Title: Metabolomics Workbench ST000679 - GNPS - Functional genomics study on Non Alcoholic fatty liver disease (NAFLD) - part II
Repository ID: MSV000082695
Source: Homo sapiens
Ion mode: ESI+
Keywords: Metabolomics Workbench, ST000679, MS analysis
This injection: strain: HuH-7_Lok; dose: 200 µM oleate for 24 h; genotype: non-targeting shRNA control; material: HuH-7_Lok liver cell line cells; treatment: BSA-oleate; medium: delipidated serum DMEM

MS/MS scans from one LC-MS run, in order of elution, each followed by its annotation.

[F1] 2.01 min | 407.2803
strong (>30%): 149.0228 [C8H5O3+]
medium (5-30%): 167.0340 [C8H7O4+] 279.1591 [C16H23O4+] 389.2690 [C24H37O4+ (loss of H2O)] 407.2793 [precursor]
Best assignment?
Ion formula C24H39O5+; adduct and structure open. Class: Benzene and substituted derivatives.

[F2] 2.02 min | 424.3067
strong (>30%): 149.0230 [C8H5O3+] 279.1578 [C16H23O4+] 407.2780 [C24H39O5+ (loss of NH3)]
medium (5-30%): 167.0333 [C8H7O4+] 389.2683 [C24H37O4+ (loss of H2O + NH3)] 424.3011 [precursor]
What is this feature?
Likely formula C24H38O5 ([M+NH4]+, ion C24H42NO5+).

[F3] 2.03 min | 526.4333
strong (>30%): 327.2022 [C14H31O8+] 526.4317 [precursor]
medium (5-30%): 89.0605 133.0858 177.1115 509.4061 [C27H57O8+ (loss of NH3)]
weak (<5%): 221.1384 239.1492 283.1751 [C12H27O7+] 509.1882
Identity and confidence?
Likely formula C27H56O8 ([M+NH4]+, ion C27H60NO8+). Class: Organooxygen compounds.

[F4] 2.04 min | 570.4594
strong (>30%): 371.2280 [C16H35O9+] 570.4579 [precursor]
medium (5-30%): 133.0858 [C6H13O3+] 553.4326 [C29H61O9+ (loss of NH3)]
weak (<5%): 89.0607 [C4H9O2+] 177.1107 221.1381 283.1756 327.2022 [C14H31O8+]
What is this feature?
Likely formula C29H60O9 ([M+NH4]+, ion C29H64NO9+).
Candidates for C29H60O9 [M+NH4]+, with the chance of each: CCCCCCCCCCCC(C)OCCOCCOCCOCCOCCOCCOCCOCCO 0.23 | CCCCCCCCCCCCCOCCOCCOCCOCCOCCOCCOCCOCCO 0.06 | CCCCCCC(CCCCCC)OCCOCCOCCOCCOCCOCCOCCOCCO (in silico) 0.03 | not listed 0.68

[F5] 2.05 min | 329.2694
strong (>30%): 219.2116 [C16H27+] 237.2213 [C16H29O+ (loss of C3H8O3)] 311.2576 [C19H35O3+ (loss of H2O)] 329.2686 [precursor]
medium (5-30%): 69.0726 81.0709 [C6H9+] 83.0886 98.9837 107.0884 121.1020 [C9H13+] 135.1158 [C10H15+] 137.1297 149.1289 163.1457 174.9905 253.0051 255.2330 [C16H31O2+ (loss of C3H6O2)] 270.1483
Best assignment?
Likely formula C19H36O4 ([M+H]+, ion C19H37O4+).

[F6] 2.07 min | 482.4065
strong (>30%): 283.1757 [C12H27O7+] 465.3808 [C25H53O7+ (loss of NH3)] 482.4057 [precursor]
medium (5-30%): 89.0601 133.0858 177.1125
weak (<5%): 195.1229 239.1495 [C10H23O6+]
Identity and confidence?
Likely formula C25H52O7 ([M+NH4]+, ion C25H56NO7+).
Candidates for C25H52O7 [M+NH4]+, with the chance of each: CCCCCCCCCCCCCOCCOCCOCCOCCOCCOCCO 0.22 | CCCCCCCCCCCC(C)OCCOCCOCCOCCOCCOCCO (in silico) 0.10 | not listed 0.68

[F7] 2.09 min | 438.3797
strong (>30%): 239.1494 [C10H23O6+] 421.3543 [C23H49O6+ (loss of NH3)] 438.3813 [precursor]
medium (5-30%): 89.0603 133.0855 177.1122
weak (<5%): 195.1240
Identity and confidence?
Likely formula C23H48O6 ([M+NH4]+, ion C23H52NO6+). Class: Organooxygen compounds.
Candidates for C23H48O6 [M+NH4]+, with the chance of each: 2-[2-[2-[2-(2-tridecoxyethoxy)ethoxy]ethoxy]ethoxy]ethanol, CCCCCCCCCCCCCOCCOCCOCCOCCOCCO 0.20 | CCCCCCCCCCCC(C)OCCOCCOCCOCCOCCO (in silico) 0.08 | CC(C)CC(C)CCCC(C)CCOCCOCCOCCOCCOCCO 0.03 | not listed 0.69

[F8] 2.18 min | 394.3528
strong (>30%): 195.1231 [C8H19O5+] 377.3282 [C21H45O5+ (loss of NH3)] 394.3535 [precursor]
medium (5-30%): 89.0604 133.0858 177.1127
weak (<5%): 151.0964 [C6H15O4+]
Annotation?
Likely formula C21H44O5 ([M+NH4]+, ion C21H48NO5+). Class: Organooxygen compounds.
Candidates for C21H44O5 [M+NH4]+, with the chance of each: 2-[2-[2-(2-tridecoxyethoxy)ethoxy]ethoxy]ethanol, CCCCCCCCCCCCCOCCOCCOCCOCCO 0.26 | 2-[2-[2-[2-(11-methyldodecoxy)ethoxy]ethoxy]ethoxy]ethanol, CC(C)CCCCCCCCCCOCCOCCOCCOCCO 0.03 | not listed 0.71

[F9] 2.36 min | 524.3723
strong (>30%): 524.3712 [precursor]
medium (5-30%): 104.1078 [C5H14NO+] 184.0727 [C5H15NO4P+] 506.3612 [C26H53NO6P+ (loss of H2O)]
weak (<5%): 86.0975 124.9993 [C2H6O4P+] 258.1107 341.3052 [C21H41O3+] 522.7008
Best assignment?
lysophosphatidylcholine; LPC 18:0; C26H54NO7P; [M+H]+.

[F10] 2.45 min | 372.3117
strong (>30%): 245.2257 [C18H29+] 263.2373 [C18H31O+] 337.2730 [C21H37O3+ (loss of H2O + NH3)] 355.2856 [C21H39O4+ (loss of NH3)]
medium (5-30%): 81.0718 95.0833 109.1008 [C8H13+] 119.0899 121.1046 123.1152 141.1226 149.1329 [C11H17+] 155.1428 [C10H19O+] 165.1661 175.1493 [C13H19+] 179.1821 355.1085 355.3191
What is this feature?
Lipid MG 18:2 (C21H38O4, [M+NH4]+); chains and positions are not fixed.

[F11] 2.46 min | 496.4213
strong (>30%): 283.1753 [C12H27O7+] 496.4222 [precursor]
medium (5-30%): 89.0605 133.0857 177.1114 479.3948 [C26H55O7+ (loss of NH3)]
weak (<5%): 239.1470
Best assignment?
Likely formula C26H54O7 ([M+NH4]+, ion C26H58NO7+). Class: Organooxygen compounds.
Candidates for C26H54O7 [M+NH4]+, with the chance of each: 3,6,9,12,15,18-Hexaoxadotriacontan-1-ol, CCCCCCCCCCCCCCOCCOCCOCCOCCOCCOCCO 0.30 | CCCCCCCCCCCCC(C)OCCOCCOCCOCCOCCOCCO (in silico) 0.07 | not listed 0.63

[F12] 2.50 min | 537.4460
strong (>30%): 537.4467 [precursor]
medium (5-30%): 59.0615 [C2H7N2+]
weak (<5%): 282.0487 282.0716 477.2221 477.3331 479.1867 504.1086 520.3500 535.7049
What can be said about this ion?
Ion formula C28H61N2O7+; adduct and structure open. Another ion of the same compound would help confirm this.

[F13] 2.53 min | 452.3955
strong (>30%): 239.1488 [C10H23O6+] 435.3692 [C24H51O6+ (loss of NH3)] 452.3951 [precursor]
medium (5-30%): 89.0602 133.0852 177.1116
weak (<5%): 195.1211
What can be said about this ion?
Likely formula C24H50O6 ([M+NH4]+, ion C24H54NO6+). Class: Organooxygen compounds.
Candidates for C24H50O6 [M+NH4]+, with the chance of each: CCCCCCCCCCCCCCOCCOCCOCCOCCOCCO 0.43 | CCCCCCCCCCCCC(C)OCCOCCOCCOCCOCCO (in silico) 0.05 | not listed 0.52

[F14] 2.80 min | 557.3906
strong (>30%): 557.3896 [precursor]
medium (5-30%): 122.0707 [C6H8N3+] 436.3253 [C26H46NO2S+] 540.2600
weak (<5%): 126.0360 548.8972
Identity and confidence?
Likely formula C32H53N4O2S ([M]+, ion C32H53N4O2S+).
Candidates for C32H53N4O2S [M]+, with the chance of each: CCCCCCCCC=CCCCCCCCCCC(=O)OCCc1sc[n+](Cc2cnc(C)nc2N)c1C (in silico) 0.12 | CCCCCCCCC=CCCCCCCCCCC(=O)Nc1nc(C)ncc1C[n+]1csc(CCO)c1C (in silico) 0.08 | not listed 0.80

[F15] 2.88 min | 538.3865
strong (>30%): 538.3885 [precursor]
medium (5-30%): 184.0732 [C5H15NO4P+] 478.2492
weak (<5%): 104.1082 [C5H14NO+] 177.0586 213.0041 283.2597 301.1400 [C11H26O7P+] 341.3073 359.3121 403.2088 404.2201 477.2607 480.2664 497.2888 520.3681 520.3940 521.4108
Annotation?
Level 3: LPC 19:0 | C27H56NO7P | [M+H]+.

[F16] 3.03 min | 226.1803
strong (>30%): 173.1323 [C13H17+ (loss of 2 H2O + NH3)] 226.1809 [precursor]
medium (5-30%): 69.0716 79.0565 81.0715 91.0551 [C7H7+] 93.0700 [C7H9+] 95.0860 [C7H11+] 107.0875 121.1016 [C9H13+] 131.0832 143.1540 145.1005 [C11H13+ (loss of C2H11NO2)] 149.1315 [C11H17+ (loss of C2H7NO2)] 163.1481 [C12H19+ (loss of CH5NO2)] 191.1444 [C13H19O+ (loss of H2O + NH3)] 208.1684 [C13H22NO+ (loss of H2O)] 209.1519
What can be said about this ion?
Ion formula C13H24NO2+; adduct and structure open.

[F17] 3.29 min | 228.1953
strong (>30%): 175.1479 [C13H19+ (loss of 2 H2O + NH3)] 228.1952 [precursor]
medium (5-30%): 55.0575 67.0564 69.0715 81.0714 83.0873 93.0706 [C7H9+] 95.0861 [C7H11+] 97.1019 [C7H13+] 109.1011 [C8H13+] 119.0846 [C9H11+] 133.1018 [C10H13+ (loss of C3H13NO2)] 151.1500 193.1574 211.1695 [C13H23O2+ (loss of NH3)]
weak (<5%): 137.0970 147.1181 [C11H15+ (loss of C2H11NO2)]
Best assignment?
Ion formula C13H26NO2+; adduct and structure open. Class: Fatty Acyls.

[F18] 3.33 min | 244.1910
strong (>30%): 227.1641 [C13H23O3+ (loss of NH3)] 244.1901 [precursor]
medium (5-30%): 55.0556 69.0703 [C5H9+] 81.0706 [C6H9+] 83.0853 [C6H11+] 97.1003 [C7H13+] 101.0085 107.0874 121.1030 163.1461 180.1738 [C12H22N+ (loss of CH2O2 + H2O)] 181.1592 [C12H21O+ (loss of CH5NO2)] 198.1835 208.1707 [C13H22NO+ (loss of 2 H2O)] 209.1532 [C13H21O2+ (loss of H2O + NH3)] 226.1815 [C13H24NO2+ (loss of H2O)] 227.1310
Best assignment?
Ion formula C13H26NO3+; adduct and structure open.
Candidates for C13H25NO3 [M+H]+, with the chance of each: 13-amino-13-oxotridecanoic acid, NC(=O)CCCCCCCCCCCC(=O)O (in silico) 0.11 | not listed 0.89

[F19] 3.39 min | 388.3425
strong (>30%): 129.0547 [C6H9O3+] 371.3173 [C22H43O4+ (loss of NH3)]
medium (5-30%): 101.0598 [C5H9O2+] 111.0441 [C6H7O2+] 147.0642 [C6H11O4+] 241.1793 259.1905 [C14H27O4+] 388.3430 [precursor]
Identity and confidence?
Ion formula C22H46NO4+; adduct and structure open.

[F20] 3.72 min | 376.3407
strong (>30%): 341.3052 [C21H41O3+ (loss of H2O + NH3)] 359.3159 [C21H43O4+ (loss of NH3)]
medium (5-30%): 267.2683 [C18H35O+] 376.3398 [precursor]
weak (<5%): 285.2783 [C18H37O2+ (loss of C3H9NO2)]
Which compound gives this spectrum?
Likely formula C21H42O4 ([M+NH4]+, ion C21H46NO4+). Class: Glycerolipids.

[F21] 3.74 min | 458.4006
strong (>30%): 423.3636 [C30H47O+ (loss of H2O + NH3)] 441.3722 [C30H49O2+ (loss of NH3)] 458.3987 [precursor]
medium (5-30%): 88.1116 [C5H14N+] 135.1159 [C10H15+] 147.1160 [C11H15+] 149.1309 163.1481 [C12H19+] 175.1483 [C13H19+] 177.1637 [C13H21+] 189.1666 191.1803 [C14H23+] 229.1939 [C17H25+] 245.1891 [C17H25O+] 398.2935 402.2271 405.3534 [C30H45+ (loss of 2 H2O + NH3)] 441.3210
Annotation?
Ion formula C30H52NO2+; adduct and structure open.

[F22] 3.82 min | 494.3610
strong (>30%): 494.3618 [precursor]
medium (5-30%): 322.3474 [C22H44N+] 340.3572 [C22H46NO+] 476.3522 [C25H51NO5P+ (loss of H2O)]
weak (<5%): 102.1277 420.3241 [C22H47NO4P+ (loss of C3H6O2)] 476.2426 477.4153 492.7860
What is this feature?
Lipid LPE O-20:1 (C25H52NO6P, [M+H]+); chains and positions are not fixed.

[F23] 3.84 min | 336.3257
strong (>30%): 319.3009 [C22H39O+ (loss of NH3)] 336.3271 [precursor]
medium (5-30%): 81.0755 95.0844 147.1202 301.2930
weak (<5%): 69.0724 83.0863 [C6H11+] 97.1020 [C7H13+] 121.0981 135.1201 137.1314 150.0279 161.1313 163.1441 175.1451 263.2375 [C18H31O+ (loss of C4H11N)] 266.2494 [C17H32NO+ (loss of C5H10)]
Identity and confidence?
Ion formula C22H42NO+; adduct and structure open.

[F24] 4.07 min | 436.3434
strong (>30%): 149.0230 [C8H5O3+] 391.2868 [C24H39O4+ (loss of C2H7N)] 436.3420 [precursor]
medium (5-30%): 167.0334 [C8H7O4+] 261.1465 279.1607 [C16H23O4+]
weak (<5%): 71.0878 113.1330 [C8H17+]
What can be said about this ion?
Likely formula C26H42O4 ([M+NH4]+, ion C26H46NO4+). Class: Benzene and substituted derivatives.

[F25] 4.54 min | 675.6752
strong (>30%): 338.3423 [C22H44NO+] 675.6799 [precursor]
medium (5-30%): 184.0726 321.3133 [C22H41O+]
weak (<5%): 185.0723 303.2973 397.2847
What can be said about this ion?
Ion formula C44H87N2O2+; adduct and structure open.

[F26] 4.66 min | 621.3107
strong (>30%): 509.1870 [C25H35O7P2+] 565.2501 [C29H43O7P2+ (loss of C4H8)] 621.3123 [precursor]
medium (5-30%): 223.0523 [C11H12O3P+] 271.2061 [C19H27O+] 279.1156 335.1787 453.1236 [C21H27O7P2+]
weak (<5%): 215.1436 [C15H19O+] 241.0628 243.1742 297.1266 397.0623 [C17H19O7P2+] 433.1540 [C19H31O7P2+]
What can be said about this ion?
Likely formula C33H50O7P2 ([M+H]+, ion C33H51O7P2+).
Candidates for C33H50O7P2 [M+H]+, with the chance of each: CC(C)(C)c1ccc(OP2OCC3(CO2)COP(=O)(Oc2ccc(C(C)(C)C)cc2C(C)(C)C)OC3)c(C(C)(C)C)c1 0.30 | CC(C)(C)c1ccc(OP2(=O)OCC3(CO2)COP(=O)(c2ccc(C(C)(C)C)cc2C(C)(C)C)OC3)c(C(C)(C)C)c1 (in silico) 0.04 | not listed 0.66

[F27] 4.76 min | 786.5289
strong (>30%): 184.0734 [C5H15NO4P+] 311.2587 [C19H35O3+] 361.2747 [C23H37O3+] 768.5455 769.5016 [C42H74O10P+ (loss of NH3)]
medium (5-30%): 285.2429 [C17H33O3+] 309.2406 [C19H33O3+] 335.2583 [C21H35O3+] 337.2792 363.2887 [C23H39O3+] 387.2915 [C25H39O3+] 645.5409 [C41H74O3P+] 751.4863 [C42H72O9P+ (loss of H2O + NH3)] 768.5847
weak (<5%): 532.3316 621.3137 627.5084 643.2964
Annotation?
Ion formula C42H77NO10P+; adduct and structure open. Class: Glycerophospholipids.

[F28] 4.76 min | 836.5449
strong (>30%): 337.2744 [C21H37O3+] 385.2748 [C25H37O3+] 819.5143 [C46H76O10P+ (loss of NH3)] 836.5464 [precursor]
medium (5-30%): 801.5062 [C46H74O9P+ (loss of H2O + NH3)]
weak (<5%): 647.5027
Best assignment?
Likely formula C46H75O10P ([M+NH4]+, ion C46H79NO10P+). Class: Glycerophospholipids.

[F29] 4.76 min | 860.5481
strong (>30%): 361.2751 [C23H37O3+] 385.2752 [C25H37O3+] 843.5150 [C48H76O10P+ (loss of NH3)]
medium (5-30%): 825.5089 [C48H74O9P+ (loss of H2O + NH3)]
weak (<5%): 184.0747 518.4899 671.5147 842.5911
What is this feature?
Best ion formula, uncertain: C48H79NO10P+.
